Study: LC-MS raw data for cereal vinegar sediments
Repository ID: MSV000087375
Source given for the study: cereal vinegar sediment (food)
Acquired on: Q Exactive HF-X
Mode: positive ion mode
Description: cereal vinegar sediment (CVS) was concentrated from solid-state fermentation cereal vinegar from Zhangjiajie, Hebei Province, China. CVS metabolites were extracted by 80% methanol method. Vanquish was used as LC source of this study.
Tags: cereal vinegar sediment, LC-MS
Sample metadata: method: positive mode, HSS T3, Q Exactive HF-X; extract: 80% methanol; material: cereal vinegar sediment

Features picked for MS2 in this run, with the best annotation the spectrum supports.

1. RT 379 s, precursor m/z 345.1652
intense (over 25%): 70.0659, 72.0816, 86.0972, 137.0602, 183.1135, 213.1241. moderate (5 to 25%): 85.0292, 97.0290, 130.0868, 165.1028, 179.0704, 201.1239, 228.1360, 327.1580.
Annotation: Best ion formula, uncertain: C15H25N2O7+.
Peaks: m/z 70.0659 C4H8N+ | m/z 72.0816 C4H10N+ | m/z 85.0292 C4H5O2+ | m/z 86.0972 C5H12N+ | m/z 97.0290 C5H5O2+ | m/z 130.0868 C6H12NO2+ | m/z 137.0602 C8H9O2+ | m/z 165.1028 C9H13N2O+ (C6H12O6 lost) | m/z 179.0704 C10H11O3+ (C5H14N2O4 lost) | m/z 183.1135 C9H15N2O2+ (C6H10O5 lost) | m/z 201.1239 C9H17N2O3+ (C6H8O4 lost) | m/z 213.1241 C10H17N2O3+ (C5H8O4 lost)

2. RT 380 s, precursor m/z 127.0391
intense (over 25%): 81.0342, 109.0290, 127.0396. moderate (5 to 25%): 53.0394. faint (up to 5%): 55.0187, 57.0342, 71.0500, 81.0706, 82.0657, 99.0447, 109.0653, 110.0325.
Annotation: Ion formula C6H7O3+; adduct and structure open.
Peaks: m/z 53.0394 C4H5+ (C2H2O3 lost) | m/z 71.0500 C4H7O+ (C2O2 lost) | m/z 81.0342 C5H5O+ (CH2O2 lost) | m/z 109.0290 C6H5O2+ (H2O lost) | m/z 127.0396 C6H7O3+ (precursor)

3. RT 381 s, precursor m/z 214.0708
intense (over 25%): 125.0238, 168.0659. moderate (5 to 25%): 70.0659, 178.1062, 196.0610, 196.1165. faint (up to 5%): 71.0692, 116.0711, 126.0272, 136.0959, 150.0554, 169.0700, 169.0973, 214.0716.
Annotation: C9H12NO5+; most likely C9H11NO5 as [M+H]+. No structure assigned. Likely class: Carboxylic acids and derivatives.
Peaks: m/z 70.0659 C4H8N+ (C5H4O5 lost) | m/z 125.0238 C6H5O3+ (C3H7NO2 lost) | m/z 168.0659 C8H10NO3+ (CH2O2 lost) | m/z 196.0610 C9H10NO4+ (H2O lost) | m/z 214.0716 C9H12NO5+ (precursor)
Ranked candidates for C9H11NO5 [M+H]+: CC(NC(=O)c1ccc(CO)o1)C(=O)O (in silico): 0.11 | none of these: 0.89

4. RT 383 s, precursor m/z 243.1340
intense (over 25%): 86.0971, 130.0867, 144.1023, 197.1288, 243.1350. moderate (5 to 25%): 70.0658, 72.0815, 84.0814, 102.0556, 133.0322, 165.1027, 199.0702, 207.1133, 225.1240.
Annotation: Ion formula C11H19N2O4+; adduct and structure open.
Peaks: m/z 70.0658 C4H8N+ (C7H11NO4 lost) | m/z 72.0815 C4H10N+ (C7H9NO4 lost) | m/z 84.0814 C5H10N+ (C6H9NO4 lost) | m/z 86.0971 C5H12N+ (C6H7NO4 lost) | m/z 102.0556 C4H8NO2+ (C7H11NO2 lost) | m/z 130.0867 C6H12NO2+ (C5H7NO2 lost) | m/z 144.1023 C7H14NO2+ (C4H5NO2 lost) | m/z 165.1027 C9H13N2O+ (C2H6O3 lost) | m/z 197.1288 C10H17N2O2+ (CH2O2 lost) | m/z 207.1133 C11H15N2O2+ (2 H2O lost) | m/z 225.1240 C11H17N2O3+ (H2O lost) | m/z 243.1350 C11H19N2O4+ (precursor)

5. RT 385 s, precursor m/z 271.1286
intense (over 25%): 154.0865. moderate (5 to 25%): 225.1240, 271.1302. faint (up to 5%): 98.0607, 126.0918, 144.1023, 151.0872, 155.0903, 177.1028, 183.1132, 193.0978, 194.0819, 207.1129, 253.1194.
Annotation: C12H19N2O5+; most likely C12H18N2O5 as [M+H]+. No structure assigned. Likely class: Carboxylic acids and derivatives.
Peaks: m/z 154.0865 C8H12NO2+ (C4H7NO3 lost) | m/z 225.1240 C11H17N2O3+ (CH2O2 lost) | m/z 253.1194 C12H17N2O4+ (H2O lost) | m/z 271.1302 C12H19N2O5+ (precursor)
